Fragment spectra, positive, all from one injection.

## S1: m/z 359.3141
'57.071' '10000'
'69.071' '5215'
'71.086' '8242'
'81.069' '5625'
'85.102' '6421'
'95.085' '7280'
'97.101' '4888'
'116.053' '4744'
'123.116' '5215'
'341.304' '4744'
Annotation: C21H42O4, [M+H]+: MG 18:0 or an isomer (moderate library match). Belongs to monoacylglycerol. Retention time: 26.3 min.
Assigned peaks: 57.071 C4H9+; 69.071 C5H9+; 71.086 C5H11+; 81.069 C6H9+; 85.102 C6H13+; 95.085 C7H11+; 97.101 C7H13+; 123.116 C9H15+; 341.304 C21H41O3+ (loss of H2O)

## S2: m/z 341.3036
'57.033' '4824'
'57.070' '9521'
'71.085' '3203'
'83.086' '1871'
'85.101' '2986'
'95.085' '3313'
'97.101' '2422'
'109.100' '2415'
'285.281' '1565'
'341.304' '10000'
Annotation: The ion is C21H41O3+. Likely class: Glycerolipids. Retention time: 26.3 min.
Assigned peaks: 57.033 C3H5O+; 57.070 C4H9+; 71.085 C5H11+; 83.086 C6H11+; 85.101 C6H13+; 95.085 C7H11+; 97.101 C7H13+; 109.100 C8H13+; 341.304 C21H41O3+ precursor

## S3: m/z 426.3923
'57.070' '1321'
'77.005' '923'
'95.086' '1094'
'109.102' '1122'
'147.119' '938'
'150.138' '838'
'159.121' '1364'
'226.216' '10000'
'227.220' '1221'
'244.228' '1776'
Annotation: The ion is C26H52NO3+. Retention time: 26.3 min.
Assigned peaks: 57.070 C4H9+; 95.086 C7H11+; 109.102 C8H13+; 226.216 C14H28NO+; 244.228 C14H30NO2+ (loss of C12H22O)

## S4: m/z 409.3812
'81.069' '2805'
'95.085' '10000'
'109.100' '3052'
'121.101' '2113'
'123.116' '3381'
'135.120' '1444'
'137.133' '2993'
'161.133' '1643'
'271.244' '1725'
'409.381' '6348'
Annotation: The ion is C30H49+. Retention time: 26.3 min.
Assigned peaks: 81.069 C6H9+; 95.085 C7H11+; 109.100 C8H13+; 121.101 C9H13+; 123.116 C9H15+; 137.133 C10H17+; 161.133 C12H17+; 409.381 C30H49+ precursor

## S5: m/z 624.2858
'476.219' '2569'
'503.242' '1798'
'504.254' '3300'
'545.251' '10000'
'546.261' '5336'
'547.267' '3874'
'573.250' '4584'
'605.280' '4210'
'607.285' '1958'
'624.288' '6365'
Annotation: Best formula C33H34FN9O3 as [M+H]+; not identified further. Retention time: 26.5 min.
Assigned peaks: 605.280 C33H35N9O3+•; 607.285 C33H34FN9O2+•; 624.288 C33H35FN9O3+ precursor

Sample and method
Organism or sample type: Nepenthes x ventrata
Instrument: Bruker Daltonics maXis series
Sample: extract: polar (methanol buffer); treatment: untreated (no prey); material: pitcher tissue; time: 72 h; method: concentrated injection, positive mode
Dataset: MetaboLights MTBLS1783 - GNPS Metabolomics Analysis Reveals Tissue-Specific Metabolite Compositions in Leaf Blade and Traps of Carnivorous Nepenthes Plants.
Tags: GNPS Metabolomics MetaboLights
